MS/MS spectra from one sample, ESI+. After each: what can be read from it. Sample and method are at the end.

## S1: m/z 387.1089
+++ [50-100%] | 281.0827, 309.0764 [C18H13O5+ (C2H6O3 lost)], 326.0791 [C18H14O6+•]
++ [10-50%] | 151.0398 [C8H7O3+], 282.0844, 295.0980 [C18H15O4+ (C2H4O4 lost)], 310.0811, 313.1065, 327.0844, 341.1031 [C19H17O6+ (CH2O2 lost)]
+ [0-10%] | 149.0227, 263.0687, 264.0793, 280.0720, 293.0826, 311.0833, 321.0765 [C19H13O5+ (CH6O3 lost)], 323.0930 [C19H15O5+ (CH2O2 + H2O lost)]
Annotation: Likely formula C20H18O8 ([M+H]+, ion C20H19O8+). Confidence 0.92. RT = 184 s

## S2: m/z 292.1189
+++ [50-100%] | 192.0663 [C10H10NO3+], 204.0660 [C11H10NO3+ (C4H8O2 lost)], 246.1150, 274.1086 [C15H16NO4+ (H2O lost)]
++ [10-50%] | 135.0900, 146.0592, 174.0574, 176.0709 [C10H10NO2+], 176.1162, 205.0705, 218.0835, 230.0812 [C13H12NO3+ (C2H6O2 lost)], 275.1120
+ [0-10%] | 120.0816 [C8H10N+], 123.0815, 193.0719, 222.1264, 245.0447
Annotation: Likely formula C15H17NO5 ([M+H]+, ion C15H18NO5+). Confidence 0.93. RT = 206 s

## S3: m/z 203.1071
+++ [50-100%] | 145.0652 [C10H9O+ (C3H6O lost)], 160.0883 [C11H12O+•], 203.1075 [C13H15O2+ (precursor)]
++ [10-50%] | 159.0810 [C11H11O+ (C2H4O lost)], 161.0922, 188.0832 [C12H12O2+•]
+ [0-10%] | 91.0566, 115.0521, 117.0682, 128.0637, 129.0708, 141.0690, 142.0779, 146.0691, 173.0582, 189.0865
Annotation: Ion formula C13H15O2+; adduct and structure open. Confidence 1.00. RT = 213 s.
Ranked candidates for C13H14O2 [M+H]+: 2,3,5,7-tetramethylchromen-4-one, Cc1cc(C)c2c(=O)c(C)c(C)oc2c1 0.15; 2,3,6,7-tetramethylchromen-4-one, Cc1cc2oc(C)c(C)c(=O)c2cc1C 0.09; other 0.76

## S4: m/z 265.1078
+++ [50-100%] | 83.0493 [C5H7O+], 131.0858 [C10H11+], 139.0394 [C7H7O3+], 203.1073 [C13H15O2+ (CH2O3 lost)]
++ [10-50%] | 91.0551 [C7H7+], 115.0536 [C9H7+], 128.0616 [C10H8+•], 129.0711 [C10H9+], 135.0441 [C8H7O2+], 143.0851 [C11H11+], 145.0643 [C10H9O+], 159.0804 [C11H11O+], 160.0881 [C11H12O+•], 163.1122 [C11H15O+], 176.0835 [C11H12O2+•], 188.0842 [C12H12O2+•], 191.1084, 219.1024 [C13H15O3+ (CH2O2 lost)]
Annotation: Likely formula C14H16O5 ([M+H]+, ion C14H17O5+). Confidence 0.97. RT = 219 s.
Ranked candidates for C14H16O5 [M+H]+: Infectopyrone, COc1cc(C(C)=CC(C)=CC(=O)O)oc(=O)c1C 0.19; other 0.81

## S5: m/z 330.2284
+++ [50-100%] | 102.0917 [C5H12NO+]
++ [10-50%] | 81.0702 [C6H9+], 123.1173 [C9H15+], 330.2290 [C17H32NO5+ (precursor)]
+ [0-10%] | 84.0816 [C5H10N+], 101.0227 [C4H5O3+], 103.0954, 124.1209, 128.1065 [C7H14NO+], 129.0557 [C6H9O3+], 149.0619
Annotation: Likely formula C17H31NO5 ([M+H]+, ion C17H32NO5+). Class: Fatty Acyls. Confidence 0.90. RT = 163 s.
Ranked candidates for C17H31NO5 [M+H]+: CCOC(=O)CCC(=O)OC1CC(C)(C)N(CCO)C(C)(C)C1 (in silico) 0.20; CCOC(=O)CCC(=O)OC(C)N1C(C)(C)CC(O)CC1(C)C 0.03; other 0.77

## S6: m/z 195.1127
+++ [50-100%] | 149.1076 [C9H13N2+ (CH2O2 lost)]
++ [10-50%] | 122.0834 [C7H10N2+•], 123.0921, 150.1105
+ [0-10%] | 80.0502 [C5H6N+], 91.0553, 94.0652, 105.0692, 107.0593, 121.0768 [C7H9N2+ (C3H6O2 lost)], 134.0864, 135.0927 [C8H11N2+ (C2H4O2 lost)], 136.0987, 177.1012, 195.1155 [C10H15N2O2+ (precursor)]
Annotation: Likely formula C10H14N2O2 ([M+H]+, ion C10H15N2O2+). Class: Diazines. Confidence 0.95. RT = 157 s.
Ranked candidates for C10H14N2O2 [M+H]+: 4-(5,6-dimethylpyrazin-2-yl)butanoic acid, Cc1ncc(CCCC(=O)O)nc1C 0.10; Cc1cnc(C)c(CCCC(=O)O)n1 (in silico) 0.07; Cc1cnc(CCCC(=O)O)c(C)n1 (in silico) 0.04; other 0.79

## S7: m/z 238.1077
+++ [50-100%] | 150.0919 [C9H12NO+ (C3H4O3 lost)]
++ [10-50%] | 105.0700 [C8H9+], 118.0657 [C8H8N+], 119.0710, 121.0655 [C8H9O+], 123.0803, 133.0649 [C9H9O+], 137.0610 [C8H9O2+]
+ [0-10%] | 91.0563, 108.0547, 109.0647 [C7H9O+], 120.0813 [C8H10N+], 131.0851 [C10H11+], 138.0649, 151.0930, 161.0576, 164.0332, 179.0705 [C10H11O3+ (C2H5NO lost)]
Annotation: Likely formula C12H15NO4 ([M+H]+, ion C12H16NO4+). Confidence 0.96. RT = 173 s.
Ranked candidates for C12H15NO4 [M+H]+: N-Acetyl-O-methyltyrosine, COc1ccc(CC(NC(C)=O)C(=O)O)cc1 0.30; other 0.70

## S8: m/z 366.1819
+++ [50-100%] | 167.0818 [C8H11N2O2+], 176.1073 [C11H14NO+], 235.1447 [C13H19N2O2+], 321.1611 [C20H21N2O2+ (CH3NO lost)]
++ [10-50%] | 138.1279 [C9H16N+], 165.0664 [C8H9N2O2+], 179.1548 [C11H19N2+], 207.1499 [C12H19N2O+], 236.1459, 238.1477, 276.1745, 280.1086 [C16H14N3O2+ (C5H10O lost)], 303.1511, 307.2170, 310.1933, 322.1627, 348.1721 [C21H22N3O2+ (H2O lost)], 366.1817 [C21H24N3O3+ (precursor)]
Annotation: Putatively Brevianamide A (C21H23N3O3, [M+H]+): CC1(C)C2CC34CCCN3C(=O)C2(CC12Nc1ccccc1C2=O)NC4=O. RT = 208 s

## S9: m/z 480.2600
+++ [50-100%] | 144.0655 [C6H10NO3+], 170.0448 [C7H8NO4+], 188.0559 [C7H10NO5+], 480.2604 [C25H38NO8+ (precursor)]
++ [10-50%] | 119.0859 [C9H11+], 123.0803, 125.0615, 140.0340 [C6H6NO3+], 156.0660 [C7H10NO3+], 161.1295, 163.1463, 173.1290, 175.1491 [C13H19+], 187.1476, 229.1577, 295.1550 [C16H23O5+], 404.2083 [C22H30NO6+ (C3H8O2 lost)], 462.2512 [C25H36NO7+ (H2O lost)]
Annotation: Ion formula C25H38NO8+; adduct and structure open. Confidence 0.94. RT = 212 s

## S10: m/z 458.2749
+++ [50-100%] | 230.1396 [C11H20NO4+]
++ [10-50%] | 123.1174 [C9H15+], 129.0551 [C6H9O3+], 173.0813 [C8H13O4+], 231.1433, 458.2751 [C23H40NO8+ (precursor)]
+ [0-10%] | 99.0443 [C5H7O2+], 101.0234 [C4H5O3+], 102.0917 [C5H12NO+], 190.1076, 256.1557
Annotation: Likely formula C23H39NO8 ([M+H]+, ion C23H40NO8+). Class: Carboxylic acids and derivatives. Confidence 0.92. RT = 199 s.
Ranked candidates for C23H39NO8 [M+H]+: CCOC(=O)CCC(=O)OCCN1C(C)(C)CC(OC(=O)CCC(=O)OCC)CC1(C)C (in silico) 0.22; other 0.78

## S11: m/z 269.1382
+++ [50-100%] | 209.1177 [C12H17O3+ (C2H4O2 lost)]
++ [10-50%] | 83.0487 [C5H7O+], 97.0656 [C6H9O+], 139.0398 [C7H7O3+], 155.0726, 163.1133, 167.0709 [C9H11O3+], 208.1090 [C12H16O3+•], 210.1211
+ [0-10%] | 91.0543 [C7H7+], 105.0692 [C8H9+], 121.0642 [C8H9O+], 121.1028, 123.0799, 131.0858 [C10H11+], 145.1030, 149.0955 [C10H13O+], 191.1053
Annotation: Likely formula C14H20O5 ([M+H]+, ion C14H21O5+). Confidence 0.92. RT = 182 s

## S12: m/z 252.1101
+++ [50-100%] | 136.0618 [C5H6N5+]
++ [10-50%] | 123.0809, 137.0590 [C6H7N3O+•]
+ [0-10%] | 90.9482, 105.0491, 107.0867, 113.9678, 119.0852, 137.0961, 152.0785, 175.1145, 179.0385, 195.1055
Annotation: Likely formula C10H13N5O3 ([M+H]+, ion C10H14N5O3+). Confidence 0.93. RT = 24 s.
Ranked candidates for C10H13N5O3 [M+H]+: Deoxyadenosine, Nc1ncnc2c1ncn2C1CC(O)C(CO)O1 0.27; cordycepin, Nc1ncnc2c1ncn2C1OC(CO)CC1O 0.04; 5'-deoxyadenosine, CC1OC(n2cnc3c(N)ncnc32)C(O)C1O 0.03; other 0.66

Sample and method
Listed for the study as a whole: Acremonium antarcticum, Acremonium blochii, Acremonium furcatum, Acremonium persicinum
Mass spectrometer: impact HD
Study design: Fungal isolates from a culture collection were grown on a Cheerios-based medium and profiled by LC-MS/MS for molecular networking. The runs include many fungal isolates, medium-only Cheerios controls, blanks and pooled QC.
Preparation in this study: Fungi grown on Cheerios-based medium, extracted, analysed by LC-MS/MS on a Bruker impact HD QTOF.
Sample: method: LC-MS/MS, Bruker impact HD; medium: Cheerios-based medium
Title: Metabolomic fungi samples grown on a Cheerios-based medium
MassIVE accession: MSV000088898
